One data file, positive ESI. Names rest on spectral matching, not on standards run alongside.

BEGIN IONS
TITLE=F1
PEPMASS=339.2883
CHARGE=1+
55.0544 252 C4H7+
57.0336 239 C3H5O+
57.0700 232 C4H9+
62.0601 45
67.0542 265 C5H7+
69.0698 567 C5H9+
71.0854 140 C5H11+
79.0541 84 C6H7+
81.0697 375 C6H9+
83.0853 491 C6H11+
85.1009 79 C6H13+
93.0697 172 C7H9+
95.0853 430 C7H11+
97.0646 75 C6H9O+
97.1009 353 C7H13+
107.0852 146 C8H11+
109.1009 228 C8H13+
111.0802 54 C7H11O+
111.1165 116 C8H15+
121.1009 248 C9H13+
123.1165 80 C9H15+
125.0958 40 C8H13O+
135.1165 200 C10H15+
149.1321 95 C11H17+ (C10H22O3 lost)
163.1477 40 C12H19+ (C9H20O3 lost)
247.2416 45 C18H31+ (C3H8O3 lost)
265.2521 71 C18H33O+ (C3H6O2 lost)
339.2883 999 precursor
END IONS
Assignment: The ion is C21H39O3+. Class: Glycerolipids. Possibly formed in the source. Retention time: 479 s.

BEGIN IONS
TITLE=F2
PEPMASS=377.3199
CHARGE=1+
57.0701 192 C4H9+
67.0543 62 C5H7+
69.0698 999 C5H9+
81.0697 201 C6H9+
83.0853 291 C6H11+
93.0696 60 C7H9+
95.0853 134 C7H11+
107.0852 84 C8H11+
109.1010 87 C8H13+
121.1009 68 C9H13+
125.1322 88 C9H17+
135.1166 71 C10H15+
157.1008 292 C12H13+
159.1165 232 C12H15+
171.1163 80 C13H15+
180.1741 62
183.1164 70 C14H15+ (C14H26 lost)
197.1323 74 C15H17+ (C13H24 lost)
198.1847 77
209.1317 63 C16H17+ (C12H24 lost)
211.1478 67 C16H19+ (C12H22 lost)
250.1670 101
251.1781 223 C19H23+ (C9H18 lost)
252.1851 162
253.1943 100 C19H25+ (C9H16 lost)
293.2258 65 C22H29+ (C6H12 lost)
336.2523 136
377.3184 811 precursor
END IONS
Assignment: The ion is C28H41+. Retention time: 476 s.

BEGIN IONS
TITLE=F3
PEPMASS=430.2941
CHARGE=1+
69.0698 42 C5H9+
161.1320 134 C12H17+
163.1476 61 C12H19+
170.1171 295 C9H16NO2+ (*c1c(O)c(C(C)CC)n(C)c1O)
182.1171 256 C10H16NO2+
196.0963 74 C10H14NO3+ (*C(=O)c1c(O)c(C(C)CC)n(C)c1O)
196.1328 66 C11H18NO2+
213.1633 55 C16H21+
214.1068 999 C10H16NO4+
215.1103 66
217.1945 41 C16H25+
225.1633 58 C17H21+
243.1736 41 C17H23O+ (C9H17NO3 lost)
271.2050 115
316.2260 69 C20H30NO2+ (C6H10O2 lost)
340.2260 121 C22H30NO2+ (C4H10O2 lost)
358.2367 128 C22H32NO3+ (*C1C=CC2CC(C)CC(C)C2C1C(=O)c1c(O)c(C(C)CC)n(C)c1O)
384.2887 49 C25H38NO2+ (CH2O2 lost)
388.2838 47 C24H38NO3+ (C2H2O lost)
394.2729 162 C26H36NO2+ (2 H2O lost)
412.2833 776 C26H38NO3+ (H2O lost)
413.2871 148
430.2938 101 precursor
END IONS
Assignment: Level 2: C26H39NO4 | [M+H]+ | CCC(C)c1c(O)c(C(=O)C2C3C(C)CC(C)CC3C=CC2C2(C)OC2C)c(O)n1C. Retention time: 491 s.

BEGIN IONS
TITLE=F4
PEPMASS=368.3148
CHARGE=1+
55.0544 44 C4H7+
57.0700 40 C4H9+
60.0445 264 C2H6NO+
67.0542 22 C5H7+
69.0698 109 C5H9+
71.0854 25 C5H11+
81.0697 67 C6H9+
83.0853 119 C6H11+
95.0853 65 C7H11+
97.1010 122 C7H13+
102.0911 46 C5H12NO+
109.1010 37 C8H13+
111.1165 45 C8H15+
121.1009 26 C9H13+
123.1164 24 C9H15+
133.1009 25 C10H13+
135.1167 21 C10H15+
142.1587 61 C9H20N+
147.1164 22 C11H15+
182.1535 31 C11H20NO+ (C11H22O2 lost)
200.1638 39 C11H22NO2+ (C11H20O lost)
291.2675 55 C20H35O+ (C2H7NO2 lost)
308.2938 81 C20H38NO+ (C2H4O2 lost)
311.2929 36 C20H39O2+ (C2H3NO lost)
326.3044 186 C20H40NO2+ (C2H2O lost)
327.3079 25
350.3039 34 C22H40NO2+ (H2O lost)
368.3144 999 precursor
END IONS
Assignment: The ion is C22H42NO3+. Retention time: 483 s.

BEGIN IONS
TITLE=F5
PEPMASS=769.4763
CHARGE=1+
81.0697 446 C6H9+
95.0853 645 C7H11+
107.0489 907 C7H7O+
107.0853 436 C8H11+
109.1010 422 C8H13+
119.0853 396 C9H11+
121.1009 290 C9H13+
123.1165 288 C9H15+
133.1009 413 C10H13+
145.1008 341 C11H13+
147.1166 319 C11H15+
161.1321 611 C12H17+
173.1321 315 C13H17+
178.0496 366
216.1015 734
255.2101 326 C19H27+
269.1898 345 C19H25O+
269.2256 999 C20H29+
271.2414 558 C20H31+
284.0906 528
297.2206 832 C21H29O+
337.2152 301 C23H29O2+
570.3210 762
646.4088 361
734.4429 355
751.4634 363 C43H69NaO7P+ (H2O lost)
752.4506 774
769.4738 322 precursor
END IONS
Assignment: The ion is C43H71NaO8P+. This ion alone may not settle the call. Retention time: 488 s.

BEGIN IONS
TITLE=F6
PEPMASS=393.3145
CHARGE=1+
57.0700 217 C4H9+
69.0698 999 C5H9+
71.0854 98 C5H11+
81.0697 197 C6H9+
83.0853 329 C6H11+
95.0853 201 C7H11+
109.1010 149 C8H13+
123.1164 110 C9H15+
125.1322 90 C9H17+
149.0230 166
150.0264 91
157.1008 135 C12H13+
182.1172 290
209.1318 115 C16H17+ (C12H24O lost)
213.1631 101 C16H21+ (C12H20O lost)
221.1320 78 C17H17+ (C11H24O lost)
223.1477 109 C17H19+ (C11H22O lost)
225.1629 89 C17H21+ (C11H20O lost)
227.1424 139 C16H19O+ (C12H22 lost)
241.1579 77 C17H21O+ (C11H20 lost)
249.1632 228 C19H21+ (C9H20O lost)
251.1787 170 C19H23+ (C9H18O lost)
267.1736 239 C19H23O+ (C9H18 lost)
268.1796 81
291.2099 78 C22H27+ (C6H14O lost)
305.2258 106 C23H29+ (C5H12O lost)
375.3031 397 C28H39+ (H2O lost)
393.3138 614 precursor
END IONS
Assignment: The ion is C28H41O+. Class: Steroids and steroid derivatives. Retention time: 480 s.

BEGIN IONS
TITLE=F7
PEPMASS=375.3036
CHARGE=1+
55.0544 26 C4H7+
57.0701 78 C4H9+
69.0698 433 C5H9+
81.0697 38 C6H9+
83.0853 123 C6H11+
95.0854 42 C7H11+
107.0853 26 C8H11+
109.1010 31 C8H13+
123.1166 22 C9H15+
125.1322 24 C9H17+
149.1321 35 C11H17+
157.1008 100 C12H13+
195.1163 53 C15H15+ (C13H24 lost)
197.1321 35 C15H17+ (C13H22 lost)
209.1319 78 C16H17+ (C12H22 lost)
211.1474 40 C16H19+ (C12H20 lost)
221.1320 28 C17H17+ (C11H22 lost)
223.1476 81 C17H19+ (C11H20 lost)
234.1395 29
235.1475 79 C18H19+ (C10H20 lost)
249.1632 303 C19H21+ (C9H18 lost)
250.1705 203 C19H22+•
251.1786 179 C19H23+ (C9H16 lost)
252.1816 21
277.1935 21 C21H25+ (C7H14 lost)
315.2309 47
316.2344 30
375.3034 999 precursor
END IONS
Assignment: The ion is C28H39+. Retention time: 476 s.

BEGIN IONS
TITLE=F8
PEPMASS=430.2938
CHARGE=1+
119.0852 42 C9H11+
161.1320 110 C12H17+
163.1476 61 C12H19+
170.1170 296 C9H16NO2+ (*c1c(O)c(C(C)CC)n(C)c1O)
182.1171 259 C10H16NO2+
196.0962 78 C10H14NO3+ (*C(=O)c1c(O)c(C(C)CC)n(C)c1O)
196.1329 63 C11H18NO2+
213.1632 52 C16H21+
214.1068 999 C10H16NO4+
215.1103 56
225.1632 52 C17H21+
243.1736 45 C17H23O+ (C9H17NO3 lost)
271.2051 44
316.2258 68 C20H30NO2+ (C6H10O2 lost)
340.2259 115 C22H30NO2+ (C4H10O2 lost)
355.2130 43
358.2365 112 C22H32NO3+ (*C1C=CC2CC(C)CC(C)C2C1C(=O)c1c(O)c(C(C)CC)n(C)c1O)
384.2888 41 C25H38NO2+ (CH2O2 lost)
388.2832 53 C24H38NO3+ (C2H2O lost)
394.2727 156 C26H36NO2+ (2 H2O lost)
412.2831 695 C26H38NO3+ (H2O lost)
413.2866 119
430.2935 94 precursor
END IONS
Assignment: [M+H]+ of C26H39NO4; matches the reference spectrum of CCC(C)c1c(O)c(C(=O)C2C3C(C)CC(C)CC3C=CC2C2(C)OC2C)c(O)n1C. Retention time: 481 s.

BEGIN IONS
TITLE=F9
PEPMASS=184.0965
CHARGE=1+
70.0651 99 C4H8N+ (C5H6O3 lost)
81.0697 64 C6H9+ (C3H5NO3 lost)
96.0442 189 C5H6NO+ (C4H8O2 lost)
97.0646 52 C6H9O+ (C3H5NO2 lost)
114.9561 75
115.0387 48 C5H7O3+ (C4H7N lost)
115.9638 61
116.9716 80
117.9795 100
121.1009 49
125.0594 234 C7H9O2+ (C2H5NO lost)
132.9666 63
138.0910 71 C8H12NO+ (CH2O2 lost)
139.0751 314 C8H11O2+ (CH3NO lost)
139.9876 41
141.9830 138
142.0495 45 C6H8NO3+ (C3H6 lost)
142.9920 44
161.9692 43
166.0859 999 C9H12NO2+ (H2O lost)
167.0699 169 C9H11O3+ (NH3 lost)
167.0890 58
184.0963 806 precursor
END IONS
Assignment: C9H14NO3+; most likely C9H13NO3 as [M+H]+. No structure assigned. Retention time: 490 s.
Candidates for C9H13NO3 [M+H]+, with the chance of each: 16% 3-Aipta, CC(=O)C1=C(O)C(C(C)C)NC1=O; 84% not listed

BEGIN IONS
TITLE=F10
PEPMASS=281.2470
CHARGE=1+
55.0544 324
57.0701 435 C4H9+
67.0542 247 C5H7+
69.0698 988 C5H9+
71.0854 282 C5H11+
81.0697 576 C6H9+
83.0853 999 C6H11+ (C12H22O2 lost)
84.0806 225
93.0697 185 C7H9+ (C11H24O2 lost)
95.0853 683 C7H11+ (C11H22O2 lost)
97.0647 181 C6H9O+ (C12H24O lost)
97.1010 989 C7H13+ (C11H20O2 lost)
102.0912 183
107.0853 234 C8H11+ (C10H22O2 lost)
109.1010 440 C8H13+ (C10H20O2 lost)
111.1166 458 C8H15+ (C10H18O2 lost)
121.1009 316 C9H13+ (C9H20O2 lost)
123.1165 238 C9H15+ (C9H18O2 lost)
133.1009 274 C10H13+ (C8H20O2 lost)
135.1165 327 C10H15+ (C8H18O2 lost)
147.1165 222 C11H15+ (C7H18O2 lost)
149.1322 295 C11H17+ (C7H16O2 lost)
161.1321 196
163.1478 187 C12H19+ (C6H14O2 lost)
245.2258 493 C18H29+ (2 H2O lost)
247.2415 264
263.2364 385 C18H31O+ (H2O lost)
265.2521 225
END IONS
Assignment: FA 18:2, C18H32O2, [M+H]+ (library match). Class: fatty acid. Retention time: 490 s.

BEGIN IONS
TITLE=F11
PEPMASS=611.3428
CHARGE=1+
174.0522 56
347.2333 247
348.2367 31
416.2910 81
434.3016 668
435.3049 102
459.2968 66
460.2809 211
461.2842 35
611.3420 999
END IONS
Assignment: Not annotated. Retention time: 483 s.

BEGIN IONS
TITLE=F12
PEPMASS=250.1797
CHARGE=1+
55.0544 61 C4H7+ (C11H17NO2 lost)
67.0542 60 C5H7+ (C10H17NO2 lost)
70.0650 900 C4H8N+ (C11H16O2 lost)
81.0697 58 C6H9+ (C9H15NO2 lost)
96.0441 999 C5H6NO+ (C10H18O lost)
97.1010 171 C7H13+ (C8H11NO2 lost)
107.0853 64 C8H11+ (C7H13NO2 lost)
124.0754 46 C7H10NO+ (C8H14O lost)
125.0958 298 C8H13O+ (C7H11NO lost)
180.1014 48 C10H14NO2+ (C5H10 lost)
232.1691 64 C15H22NO+ (H2O lost)
250.1795 742 precursor
END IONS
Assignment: The ion is C15H24NO2+. Class: Organooxygen compounds. Retention time: 491 s.

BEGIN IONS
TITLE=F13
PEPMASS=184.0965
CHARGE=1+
70.0650 81 C4H8N+ (C5H6O3 lost)
81.0697 46 C6H9+ (C3H5NO3 lost)
96.0442 169 C5H6NO+ (C4H8O2 lost)
97.0646 41 C6H9O+ (C3H5NO2 lost)
115.0388 48 C5H7O3+ (C4H7N lost)
125.0594 208 C7H9O2+ (C2H5NO lost)
138.0911 76 C8H12NO+ (CH2O2 lost)
139.0751 258 C8H11O2+ (CH3NO lost)
141.9830 56
142.0495 40 C6H8NO3+ (C3H6 lost)
166.0858 999 C9H12NO2+ (H2O lost)
167.0698 162 C9H11O3+ (NH3 lost)
167.0891 56
184.0961 713 precursor
END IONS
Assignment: C9H14NO3+; most likely C9H13NO3 as [M+H]+. No structure assigned. Retention time: 479 s.
Candidates for C9H13NO3 [M+H]+, with the chance of each: 16% 3-Aipta, CC(=O)C1=C(O)C(C(C)C)NC1=O; 84% not listed

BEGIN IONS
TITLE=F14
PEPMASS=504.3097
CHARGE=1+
95.0853 153 C7H11+
107.0489 999 C7H7O+
109.1009 47 C8H13+
119.0852 60 C9H11+
123.1164 48 C9H15+
128.0339 157 C5H6NO3+
133.1008 54 C10H13+
147.1164 59 C11H15+
161.1320 106 C12H17+
216.0650 80 C12H10NO3+
217.0490 77 C12H9O4+
234.0754 62 C12H12NO4+
271.2413 158 C20H31+
297.2204 52 C21H29O+
315.2309 72 C21H31O2+ (C11H11NO2 lost)
504.3095 517 precursor
END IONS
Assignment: The ion is C32H42NO4+. Retention time: 484 s.

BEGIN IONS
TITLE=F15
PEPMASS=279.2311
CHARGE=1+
55.0544 60 C4H7+
57.0700 68 C4H9+
67.0542 707 C5H7+
69.0698 115 C5H9+
71.0854 94 C5H11+
81.0697 999 C6H9+ (C12H22O2 lost)
83.0852 98 C6H11+ (C12H20O2 lost)
93.0697 104 C7H9+ (C11H22O2 lost)
95.0853 900 C7H11+ (C11H20O2 lost)
97.1010 77 C7H13+ (C11H18O2 lost)
99.0801 61 C6H11O+ (C12H20O lost)
100.0754 81
107.0852 98 C8H11+ (C10H20O2 lost)
109.1009 510 C8H13+ (C10H18O2 lost)
121.1008 135 C9H13+ (C9H18O2 lost)
123.1165 360 C9H15+ (C9H16O2 lost)
131.0853 57 C10H11+ (C8H20O2 lost)
135.1165 102 C10H15+ (C8H16O2 lost)
137.1322 204 C10H17+ (C8H14O2 lost)
138.0910 72
140.0339 92
147.1164 73 C11H15+ (C7H16O2 lost)
149.0229 81
149.1321 70 C11H17+ (C7H14O2 lost)
151.1477 72 C11H19+ (C7H12O2 lost)
173.1319 99
261.2207 84 C18H29O+ (H2O lost)
279.2309 545 precursor
END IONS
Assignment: The ion is C18H31O2+. Class: Fatty Acyls. Retention time: 481 s.

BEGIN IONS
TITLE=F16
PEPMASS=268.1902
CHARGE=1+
70.0650 999 C4H8N+ (C11H18O3 lost)
81.0697 49 C6H9+ (C9H17NO3 lost)
86.0598 174 C4H8NO+ (C11H18O2 lost)
88.0755 112 C4H10NO+ (C11H16O2 lost)
114.0547 53 C5H8NO2+ (C10H18O lost)
124.0754 45 C7H10NO+ (C8H16O2 lost)
125.0958 69 C8H13O+ (C7H13NO2 lost)
126.0910 248 C7H12NO+ (C8H14O2 lost)
142.0860 161 C7H12NO2+ (C8H14O lost)
206.1534 42 C13H20NO+ (C2H6O2 lost)
232.1688 44 C15H22NO+ (2 H2O lost)
249.1636 94
250.1810 153
251.1793 66
268.1910 370 precursor
END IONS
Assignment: The ion is C15H26NO3+. Retention time: 488 s.
Candidates for C15H25NO3 [M+H]+, with the chance of each: 8% 1-(2-hydroxypyrrolidin-1-yl)-2-methyldec-8-ene-1,3-dione, CC=CCCCCC(=O)C(C)C(=O)N1CCCC1O; 4% CC=CC(O)CCCC1OC2CCCN2C(=O)C1C; 88% not listed

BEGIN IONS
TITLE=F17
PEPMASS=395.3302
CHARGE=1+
57.0700 206 C4H9+
69.0698 999 C5H9+
81.0697 159 C6H9+
83.0853 349 C6H11+
95.0853 150 C7H11+
107.0853 84 C8H11+
109.1009 116 C8H13+
121.1009 83 C9H13+
123.1165 88 C9H15+
125.1321 150 C9H17+
145.1007 74 C11H13+
147.1165 60 C11H15+
157.1008 62 C12H13+
159.1163 82 C12H15+
182.1172 94
185.1318 59 C14H17+
199.1476 93 C15H19+ (C13H24O lost)
209.1316 78 C16H17+ (C12H26O lost)
211.1477 102 C16H19+ (C12H24O lost)
213.1629 90 C16H21+ (C12H22O lost)
251.1786 128 C19H23+ (C9H20O lost)
253.1943 103 C19H25+ (C9H18O lost)
269.1889 101 C19H25O+ (C9H18 lost)
293.2259 75 C22H29+ (C6H14O lost)
311.2364 93 C22H31O+ (C6H12 lost)
355.2232 571
377.3186 194 C28H41+ (H2O lost)
395.3292 495 precursor
END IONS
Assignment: The ion is C28H43O+. Class: Steroids and steroid derivatives. Retention time: 479 s.
Candidates, with the chance of each: 28% CC(C)C(C)C=CC(C)C1CC=C2C3=C(CCC21C)C1(C)CCC(O)CC1=CC3 as [M+H]+; 3% Cerevisterol, CC(C)C(C)C=CC(C)C1CCC2C3=CC(O)C4(O)CC(O)CCC4(C)C3CCC21C as [M+H-2H2O]+; 69% not listed

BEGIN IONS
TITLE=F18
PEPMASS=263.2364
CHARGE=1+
57.0700 110 C4H9+
67.0542 414 C5H7+ (C13H24O lost)
69.0698 125 C5H9+ (C13H22O lost)
71.0854 69 C5H11+ (C13H20O lost)
79.0540 74 C6H7+ (C12H24O lost)
81.0697 685 C6H9+ (C12H22O lost)
83.0853 138 C6H11+ (C12H20O lost)
91.0540 73 C7H7+ (C11H24O lost)
93.0696 162 C7H9+ (C11H22O lost)
95.0853 707 C7H11+ (C11H20O lost)
97.1009 85 C7H13+ (C11H18O lost)
105.0696 89 C8H9+ (C10H22O lost)
107.0852 149 C8H11+ (C10H20O lost)
109.1009 473 C8H13+ (C10H18O lost)
119.0852 122 C9H11+ (C9H20O lost)
121.1009 208 C9H13+ (C9H18O lost)
123.1165 257 C9H15+ (C9H16O lost)
133.1008 177 C10H13+ (C8H18O lost)
135.1165 145 C10H15+ (C8H16O lost)
137.1322 111 C10H17+ (C8H14O lost)
147.1164 150 C11H15+ (C7H16O lost)
149.1321 147 C11H17+ (C7H14O lost)
161.1320 147 C12H17+ (C6H14O lost)
163.1476 110 C12H19+ (C6H12O lost)
165.1633 92 C12H21+ (C6H10O lost)
175.1476 111 C13H19+ (C5H12O lost)
245.2257 472 C18H29+ (H2O lost)
263.2362 999 precursor
END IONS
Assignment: The ion is C18H31O+. Class: Fatty Acyls. Retention time: 483 s.

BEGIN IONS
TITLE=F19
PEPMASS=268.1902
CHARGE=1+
70.0650 999 C4H8N+ (C11H18O3 lost)
81.0697 43 C6H9+ (C9H17NO3 lost)
86.0598 120 C4H8NO+ (C11H18O2 lost)
88.0755 101 C4H10NO+ (C11H16O2 lost)
95.0853 40 C7H11+ (C8H15NO3 lost)
97.1010 40 C7H13+ (C8H13NO3 lost)
114.0547 60 C5H8NO2+ (C10H18O lost)
125.0959 68 C8H13O+ (C7H13NO2 lost)
126.0911 242 C7H12NO+ (C8H14O2 lost)
142.0859 141 C7H12NO2+ (C8H14O lost)
250.1805 92 C15H24NO2+ (H2O lost)
268.1907 312 precursor
END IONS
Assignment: The ion is C15H26NO3+. Retention time: 477 s.
Candidates for C15H25NO3 [M+H]+, with the chance of each: 8% 1-(2-hydroxypyrrolidin-1-yl)-2-methyldec-8-ene-1,3-dione, CC=CCCCCC(=O)C(C)C(=O)N1CCCC1O; 4% CC=CC(O)CCCC1OC2CCCN2C(=O)C1C; 88% not listed

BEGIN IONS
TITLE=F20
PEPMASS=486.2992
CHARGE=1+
88.0755 74 C4H10NO+
95.0854 70 C7H11+
107.0489 45 C7H7O+
107.0853 85 C8H11+
109.1010 54 C8H13+
119.0854 47 C9H11+
121.1009 63 C9H13+
123.1165 72 C9H15+
133.1009 89 C10H13+
135.1166 50 C10H15+
147.1165 65 C11H15+
161.1321 234 C12H17+
173.1320 57 C13H17+
185.1322 54 C14H17+
187.1478 116 C14H19+
200.0702 84 C12H10NO2+
201.1633 98 C15H21+
216.0651 58 C12H10NO3+
232.0600 183
242.0806 82 C14H12NO3+
255.2102 98 C19H27+
257.2258 999 C19H29+
258.2292 103
280.1324 87 C18H18NO2+
344.3148 83
380.2578 44 C25H34NO2+ (C7H6O lost)
468.2886 78 C32H38NO2+ (H2O lost)
486.2976 100 precursor
END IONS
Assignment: The ion is C32H40NO3+. This ion alone may not settle the call. Retention time: 489 s.

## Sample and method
Source given for the study: Alternaria
Acquired on: Q Exactive
Study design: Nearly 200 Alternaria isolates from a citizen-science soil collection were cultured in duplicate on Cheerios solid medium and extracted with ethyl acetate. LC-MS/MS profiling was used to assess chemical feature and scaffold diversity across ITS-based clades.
Material: fungal culture extract
Time: 3 weeks
Method: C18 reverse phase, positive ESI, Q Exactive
Extract: ethyl acetate
Study: Chemical and Genetic Fungal Diversity
MassIVE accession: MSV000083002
